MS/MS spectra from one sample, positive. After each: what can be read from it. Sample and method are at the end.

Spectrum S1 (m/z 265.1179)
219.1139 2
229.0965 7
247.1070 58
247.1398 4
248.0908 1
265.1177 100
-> Ion C13H17N2O4+, likely [M+H]+ of C13H16N2O4; structure open. It comes off at 140 s.
Peaks: 265.1177 = C13H17N2O4+ precursor; 247.1070 = C13H15N2O3+ (loss of H2O); 229.0965 = C13H13N2O2+ (loss of 2 H2O)

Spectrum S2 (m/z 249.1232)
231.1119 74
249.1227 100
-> The ion is C13H17N2O3+. It comes off at 143 s.
Peaks: 249.1227 = C13H17N2O3+ precursor; 231.1119 = C13H15N2O2+ (loss of H2O)

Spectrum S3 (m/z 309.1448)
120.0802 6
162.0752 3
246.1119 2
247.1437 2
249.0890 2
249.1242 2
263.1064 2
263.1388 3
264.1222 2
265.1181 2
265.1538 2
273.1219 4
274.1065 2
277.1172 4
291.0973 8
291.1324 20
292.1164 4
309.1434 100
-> The ion is C15H21N2O5+. It comes off at 145 s.
Peaks: 309.1434 = C15H21N2O5+ precursor; 292.1164 = C15H18NO5+ (loss of NH3); 291.1324 = C15H19N2O4+ (loss of H2O); 277.1172 = C14H17N2O4+ (loss of CH4O); 274.1065 = C15H16NO4+ (loss of H2O + NH3); 273.1219 = C15H17N2O3+ (loss of 2 H2O); 265.1538 = C14H21N2O3+ (loss of CO2); 264.1222 = C14H18NO4+ (loss of CH3NO); 263.1388 = C14H19N2O3+ (loss of CH2O2); 247.1437 = C14H19N2O2+ (loss of CH2O3); 246.1119 = C14H16NO3+ (loss of CH5NO2); 162.0752 = C6H12NO4+; 120.0802 = C8H10N+

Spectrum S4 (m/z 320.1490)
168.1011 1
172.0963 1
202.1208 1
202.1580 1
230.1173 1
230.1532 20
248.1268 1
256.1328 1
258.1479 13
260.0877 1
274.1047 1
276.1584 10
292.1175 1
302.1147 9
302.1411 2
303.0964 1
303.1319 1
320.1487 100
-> The ion is C17H22NO5+. It comes off at 148 s.
Peaks: 320.1487 = C17H22NO5+ precursor; 292.1175 = C15H18NO5+ (loss of C2H4); 276.1584 = C16H22NO3+ (loss of CO2); 258.1479 = C16H20NO2+ (loss of CH2O3); 248.1268 = C14H18NO3+ (loss of C3H4O2); 230.1532 = C15H20NO+ (loss of C2H2O4); 230.1173 = C14H16NO2+ (loss of C3H6O3); 168.1011 = C9H14NO2+

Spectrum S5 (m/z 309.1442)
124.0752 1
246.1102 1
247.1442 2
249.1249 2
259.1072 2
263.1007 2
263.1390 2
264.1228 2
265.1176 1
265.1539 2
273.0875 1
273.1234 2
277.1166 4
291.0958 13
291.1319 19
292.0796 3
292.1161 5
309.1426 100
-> The ion is C15H21N2O5+. It comes off at 150 s.
Peaks: 309.1426 = C15H21N2O5+ precursor; 292.1161 = C15H18NO5+ (loss of NH3); 291.1319 = C15H19N2O4+ (loss of H2O); 277.1166 = C14H17N2O4+ (loss of CH4O); 265.1539 = C14H21N2O3+ (loss of CO2); 265.1176 = C13H17N2O4+ (loss of C2H4O); 264.1228 = C14H18NO4+ (loss of CH3NO); 263.1007 = C13H15N2O4+ (loss of C2H6O); 259.1072 = C14H15N2O3+ (loss of CH6O2); 124.0752 = C7H10NO+

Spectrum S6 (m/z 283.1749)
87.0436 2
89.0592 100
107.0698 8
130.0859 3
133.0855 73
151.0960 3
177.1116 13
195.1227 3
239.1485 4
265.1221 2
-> C12H26O7, seen as [M+H]+. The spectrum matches Hexaethylene glycol, OCCOCCOCCOCCOCCOCCO (MSI level 2). Belongs to Organooxygen compounds. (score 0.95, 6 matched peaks). It comes off at 155 s.
Peaks: 239.1485 = C10H23O6+ (loss of C2H4O); 195.1227 = C8H19O5+ (loss of C4H8O2); 177.1116 = C8H17O4+; 151.0960 = C6H15O4+; 133.0855 = C6H13O3+; 89.0592 = C4H9O2+; 87.0436 = C4H7O2+

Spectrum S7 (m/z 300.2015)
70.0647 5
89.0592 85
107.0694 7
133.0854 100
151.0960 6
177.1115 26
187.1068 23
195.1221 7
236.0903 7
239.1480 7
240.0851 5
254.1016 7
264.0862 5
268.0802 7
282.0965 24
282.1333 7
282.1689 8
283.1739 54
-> [M+NH4]+ of C12H26O7: Hexaethylene glycol, OCCOCCOCCOCCOCCOCCO. Class: Organooxygen compounds. It comes off at 158 s.
Peaks: 283.1739 = C12H27O7+ (loss of NH3); 239.1480 = C10H23O6+ (loss of C2H7NO); 195.1221 = C8H19O5+; 151.0960 = C6H15O4+; 133.0854 = C6H13O3+; 107.0694 = C4H11O3+; 89.0592 = C4H9O2+
Chance of each structure for C12H26O7 [M+NH4]+: 91% Hexaethylene glycol, OCCOCCOCCOCCOCCOCCO; 9% something else

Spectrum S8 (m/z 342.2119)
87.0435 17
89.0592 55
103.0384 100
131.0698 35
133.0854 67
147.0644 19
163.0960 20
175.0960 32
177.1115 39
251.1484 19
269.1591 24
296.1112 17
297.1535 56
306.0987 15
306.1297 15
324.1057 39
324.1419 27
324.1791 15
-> Ion C14H32NO8+, likely [M+NH4]+ of C14H28O8; structure open. It comes off at 158 s.
Peaks: 297.1535 = C12H25O8+ (loss of C2H7N); 269.1591 = C11H25O7+ (loss of C3H7NO); 251.1484 = C11H23O6+ (loss of C3H9NO2); 177.1115 = C8H17O4+; 175.0960 = C8H15O4+; 163.0960 = C7H15O4+; 147.0644 = C6H11O4+; 133.0854 = C6H13O3+; 131.0698 = C6H11O3+; 103.0384 = C4H7O3+; 89.0592 = C4H9O2+; 87.0435 = C4H7O2+

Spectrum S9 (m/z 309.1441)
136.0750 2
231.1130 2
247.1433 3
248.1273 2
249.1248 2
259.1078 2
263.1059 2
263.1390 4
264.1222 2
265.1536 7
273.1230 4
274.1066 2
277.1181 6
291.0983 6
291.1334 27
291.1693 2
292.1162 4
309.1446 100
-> The ion is C15H21N2O5+. It comes off at 165 s.
Peaks: 309.1446 = C15H21N2O5+ precursor; 292.1162 = C15H18NO5+ (loss of NH3); 291.1334 = C15H19N2O4+ (loss of H2O); 274.1066 = C15H16NO4+ (loss of H2O + NH3); 273.1230 = C15H17N2O3+ (loss of 2 H2O); 265.1536 = C14H21N2O3+ (loss of CO2); 264.1222 = C14H18NO4+ (loss of CH3NO); 248.1273 = C14H18NO3+ (loss of CH3NO2); 247.1433 = C14H19N2O2+ (loss of CH2O3); 136.0750 = C8H10NO+

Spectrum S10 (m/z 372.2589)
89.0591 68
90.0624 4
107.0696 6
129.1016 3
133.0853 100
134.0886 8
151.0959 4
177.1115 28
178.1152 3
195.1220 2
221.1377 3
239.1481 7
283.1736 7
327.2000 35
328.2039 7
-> Ion C16H38NO8+, likely [M+NH4]+ of C16H34O8; structure open. Class: Organooxygen compounds. It comes off at 175 s.
Peaks: 327.2000 = C14H31O8+ (loss of C2H7N); 283.1736 = C12H27O7+ (loss of C4H11NO); 239.1481 = C10H23O6+; 177.1115 = C8H17O4+; 133.0853 = C6H13O3+; 107.0696 = C4H11O3+; 89.0591 = C4H9O2+
Chance of each structure for C16H34O8 [M+NH4]+: 30% CCOCCOCCOCCOCCOCCOCCOCCO; 70% something else

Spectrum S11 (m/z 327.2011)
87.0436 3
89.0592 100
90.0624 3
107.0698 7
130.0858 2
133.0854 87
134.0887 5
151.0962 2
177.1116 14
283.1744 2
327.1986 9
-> The ion is C14H31O8+. Class: Organooxygen compounds. It comes off at 176 s.
Peaks: 327.1986 = C14H31O8+ precursor; 177.1116 = C8H17O4+; 133.0854 = C6H13O3+; 107.0698 = C4H11O3+; 89.0592 = C4H9O2+

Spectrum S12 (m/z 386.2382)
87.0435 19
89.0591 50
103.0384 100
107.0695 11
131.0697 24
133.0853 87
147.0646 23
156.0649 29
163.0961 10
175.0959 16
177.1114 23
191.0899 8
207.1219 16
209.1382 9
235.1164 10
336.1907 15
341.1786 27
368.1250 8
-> The ion is C16H36NO9+. It comes off at 179 s.
Peaks: 341.1786 = C14H29O9+ (loss of C2H7N); 209.1382 = C9H21O5+; 207.1219 = C9H19O5+; 191.0899 = C8H15O5+; 177.1114 = C8H17O4+; 175.0959 = C8H15O4+; 163.0961 = C7H15O4+; 156.0649 = C7H10NO3+; 147.0646 = C6H11O4+; 133.0853 = C6H13O3+; 131.0697 = C6H11O3+; 107.0695 = C4H11O3+; 103.0384 = C4H7O3+; 89.0591 = C4H9O2+; 87.0435 = C4H7O2+

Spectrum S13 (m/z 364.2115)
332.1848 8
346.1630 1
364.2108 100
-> The ion is C20H30NO5+. It comes off at 184 s.
Peaks: 364.2108 = C20H30NO5+ precursor; 332.1848 = C19H26NO4+ (loss of CH4O)

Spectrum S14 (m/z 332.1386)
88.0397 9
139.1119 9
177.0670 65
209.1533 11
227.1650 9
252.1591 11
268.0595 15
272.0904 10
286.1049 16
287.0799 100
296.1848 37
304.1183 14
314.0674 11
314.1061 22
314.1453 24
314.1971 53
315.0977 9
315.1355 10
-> No annotation. It comes off at 191 s.

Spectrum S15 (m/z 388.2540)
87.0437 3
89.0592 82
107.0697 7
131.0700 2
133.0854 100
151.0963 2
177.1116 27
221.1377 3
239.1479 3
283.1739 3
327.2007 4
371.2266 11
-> [M+NH4]+ of C16H34O9: Octaethylene glycol, OCCOCCOCCOCCOCCOCCOCCOCCO. Class: Organooxygen compounds. It comes off at 193 s.
Peaks: 371.2266 = C16H35O9+ (loss of NH3); 177.1116 = C8H17O4+; 133.0854 = C6H13O3+; 107.0697 = C4H11O3+; 89.0592 = C4H9O2+
Chance of each structure for C16H34O9 [M+NH4]+: 90% Octaethylene glycol, OCCOCCOCCOCCOCCOCCOCCOCCO; 10% something else

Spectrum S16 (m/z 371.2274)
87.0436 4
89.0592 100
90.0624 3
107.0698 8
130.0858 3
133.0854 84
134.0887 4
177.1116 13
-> The ion is C16H35O9+. Class: Organooxygen compounds. It comes off at 194 s.
Peaks: 177.1116 = C8H17O4+; 133.0854 = C6H13O3+; 107.0698 = C4H11O3+; 89.0592 = C4H9O2+; 87.0436 = C4H7O2+

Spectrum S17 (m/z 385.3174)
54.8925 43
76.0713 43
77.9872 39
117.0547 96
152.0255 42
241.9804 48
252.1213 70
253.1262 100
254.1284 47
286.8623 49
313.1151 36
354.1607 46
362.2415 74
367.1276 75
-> No confident match or formula. It comes off at 199 s.

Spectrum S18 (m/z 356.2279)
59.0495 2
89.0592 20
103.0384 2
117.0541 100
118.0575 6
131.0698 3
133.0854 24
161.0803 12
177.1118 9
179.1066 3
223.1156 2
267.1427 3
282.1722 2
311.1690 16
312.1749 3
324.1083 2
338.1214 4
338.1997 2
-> Ion C15H34NO8+, likely [M+NH4]+ of C15H30O8; structure open. It comes off at 202 s.
Peaks: 311.1690 = C13H27O8+ (loss of C2H7N); 177.1118 = C8H17O4+; 161.0803 = C7H13O4+; 133.0854 = C6H13O3+; 117.0541 = C5H9O3+; 89.0592 = C4H9O2+
Chance of each structure for C15H30O8 [M+NH4]+: 30% CCOCCOCCOCCOCCOCCOCC(=O)OC; 4% CCOC(=O)CCOCCOCCOCCOCCOCCO; 66% something else

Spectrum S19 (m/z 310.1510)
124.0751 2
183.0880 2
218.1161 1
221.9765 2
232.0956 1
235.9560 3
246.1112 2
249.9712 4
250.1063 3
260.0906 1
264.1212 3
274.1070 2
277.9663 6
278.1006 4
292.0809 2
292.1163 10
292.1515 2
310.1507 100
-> Unassigned. It comes off at 206 s.

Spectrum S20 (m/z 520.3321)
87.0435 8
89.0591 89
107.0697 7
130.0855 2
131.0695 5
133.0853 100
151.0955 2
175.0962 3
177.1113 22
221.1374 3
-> C22H46O12, seen as [M+NH4]+. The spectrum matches undecaethylene glycol, OCCOCCOCCOCCOCCOCCOCCOCCOCCOCCOCCO (MSI level 2). (Organic oxygen compounds / Organooxygen compounds). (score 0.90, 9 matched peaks). It comes off at 230 s.
Peaks: 221.1374 = C10H21O5+; 177.1113 = C8H17O4+; 175.0962 = C8H15O4+; 133.0853 = C6H13O3+; 131.0695 = C6H11O3+; 89.0591 = C4H9O2+; 87.0435 = C4H7O2+

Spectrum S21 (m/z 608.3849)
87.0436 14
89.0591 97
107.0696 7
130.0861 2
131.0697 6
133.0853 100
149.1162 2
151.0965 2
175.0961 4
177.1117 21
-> [M+NH4]+ of C26H54O14: HO-PEG13-OH, OCCOCCOCCOCCOCCOCCOCCOCCOCCOCCOCCOCCOCCO. Class: Organooxygen compounds. It comes off at 251 s.
Peaks: 177.1117 = C8H17O4+; 175.0961 = C8H15O4+; 133.0853 = C6H13O3+; 131.0697 = C6H11O3+; 107.0696 = C4H11O3+; 89.0591 = C4H9O2+; 87.0436 = C4H7O2+
Chance of each structure for C26H54O14 [M+NH4]+: 97% HO-PEG13-OH, OCCOCCOCCOCCOCCOCCOCCOCCOCCOCCOCCOCCOCCO; 3% something else

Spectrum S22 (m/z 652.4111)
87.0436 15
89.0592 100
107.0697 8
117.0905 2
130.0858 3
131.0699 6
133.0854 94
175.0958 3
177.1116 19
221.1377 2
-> Level 3: C28H58O15 | [M+NH4]+ | HO-PEG14-OH or isomer | OCCOCCOCCOCCOCCOCCOCCOCCOCCOCCOCCOCCOCCOCCO. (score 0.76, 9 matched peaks). It comes off at 258 s.
Peaks: 221.1377 = C10H21O5+; 177.1116 = C8H17O4+; 175.0958 = C8H15O4+; 133.0854 = C6H13O3+; 131.0699 = C6H11O3+; 117.0905 = C6H13O2+; 89.0592 = C4H9O2+; 87.0436 = C4H7O2+

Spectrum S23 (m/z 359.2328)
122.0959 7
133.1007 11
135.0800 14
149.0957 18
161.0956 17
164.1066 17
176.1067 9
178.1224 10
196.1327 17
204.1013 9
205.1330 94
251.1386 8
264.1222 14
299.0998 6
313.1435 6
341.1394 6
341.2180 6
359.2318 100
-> The ion is C21H31N2O3+. It comes off at 282 s.
Peaks: 359.2318 = C21H31N2O3+ precursor; 251.1386 = C13H19N2O3+; 205.1330 = C12H17N2O+; 204.1013 = C12H14NO2+; 196.1327 = C11H18NO2+; 178.1224 = C11H16NO+; 176.1067 = C11H14NO+; 164.1066 = C10H14NO+; 161.0956 = C11H13O+; 149.0957 = C10H13O+; 135.0800 = C9H11O+; 133.1007 = C10H13+; 122.0959 = C8H12N+

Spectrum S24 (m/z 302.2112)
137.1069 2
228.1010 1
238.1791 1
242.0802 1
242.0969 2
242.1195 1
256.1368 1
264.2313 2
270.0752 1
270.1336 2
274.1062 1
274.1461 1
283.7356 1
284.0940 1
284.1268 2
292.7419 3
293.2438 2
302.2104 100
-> No confident match or formula. It comes off at 290 s.

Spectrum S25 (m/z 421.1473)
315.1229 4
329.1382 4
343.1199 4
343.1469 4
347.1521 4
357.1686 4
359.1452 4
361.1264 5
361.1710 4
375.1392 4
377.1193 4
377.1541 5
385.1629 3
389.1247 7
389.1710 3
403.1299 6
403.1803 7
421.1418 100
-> Unassigned. It comes off at 295 s.

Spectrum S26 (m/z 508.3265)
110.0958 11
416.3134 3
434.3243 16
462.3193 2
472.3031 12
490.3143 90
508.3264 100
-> The ion is C28H46NO7+. It comes off at 326 s.
Peaks: 508.3264 = C28H46NO7+ precursor; 490.3143 = C28H44NO6+ (loss of H2O); 472.3031 = C28H42NO5+ (loss of 2 H2O); 434.3243 = C26H44NO4+ (loss of C2H2O3); 110.0958 = C7H12N+

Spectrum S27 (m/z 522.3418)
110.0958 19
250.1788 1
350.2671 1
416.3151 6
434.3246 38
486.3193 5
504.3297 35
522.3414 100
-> Ion formula probably C29H48NO7+. It comes off at 350 s.
Peaks: 522.3414 = C29H48NO7+ precursor; 504.3297 = C29H46NO6+ (loss of H2O); 486.3193 = C29H44NO5+ (loss of 2 H2O); 434.3246 = C26H44NO4+ (loss of C3H4O3); 416.3151 = C26H42NO3+; 110.0958 = C7H12N+

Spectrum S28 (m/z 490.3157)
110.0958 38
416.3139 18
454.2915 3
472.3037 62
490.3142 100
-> The ion is C28H44NO6+. It comes off at 362 s.
Peaks: 490.3142 = C28H44NO6+ precursor; 472.3037 = C28H42NO5+ (loss of H2O); 416.3139 = C26H42NO3+ (loss of C2H2O3); 110.0958 = C7H12N+
Chance of each structure for C28H43NO6 [M+H]+: 18% Borrelidin, CC1CC(C)CC(C)C(O)C(C#N)=CC=CCC(C2CCCC2C(=O)O)OC(=O)CC(O)C(C)C1; 82% something else

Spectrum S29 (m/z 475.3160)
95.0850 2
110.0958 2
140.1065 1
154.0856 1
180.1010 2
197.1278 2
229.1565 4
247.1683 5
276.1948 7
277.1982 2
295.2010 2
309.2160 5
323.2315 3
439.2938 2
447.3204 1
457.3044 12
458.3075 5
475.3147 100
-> The ion is C27H43N2O5+. It comes off at 375 s.
Peaks: 475.3147 = C27H43N2O5+ precursor; 457.3044 = C27H41N2O4+ (loss of H2O); 447.3204 = C26H43N2O4+ (loss of CO); 439.2938 = C27H39N2O3+ (loss of 2 H2O); 323.2315 = C18H31N2O3+; 309.2160 = C17H29N2O3+; 295.2010 = C16H27N2O3+; 276.1948 = C17H26NO2+; 247.1683 = C16H23O2+; 197.1278 = C10H17N2O2+; 180.1010 = C10H14NO2+; 154.0856 = C8H12NO2+; 140.1065 = C8H14NO+; 110.0958 = C7H12N+; 95.0850 = C7H11+

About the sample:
Source given for the study: environmental samples
MS platform: LTQ Orbitrap Elite
Method: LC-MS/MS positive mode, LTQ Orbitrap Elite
Extract: PPL solid-phase extraction
Setting: pier ocean water
Latitude and longitude as deposited: 32.87 N, 117.26 W
Material: seawater or river water
Study: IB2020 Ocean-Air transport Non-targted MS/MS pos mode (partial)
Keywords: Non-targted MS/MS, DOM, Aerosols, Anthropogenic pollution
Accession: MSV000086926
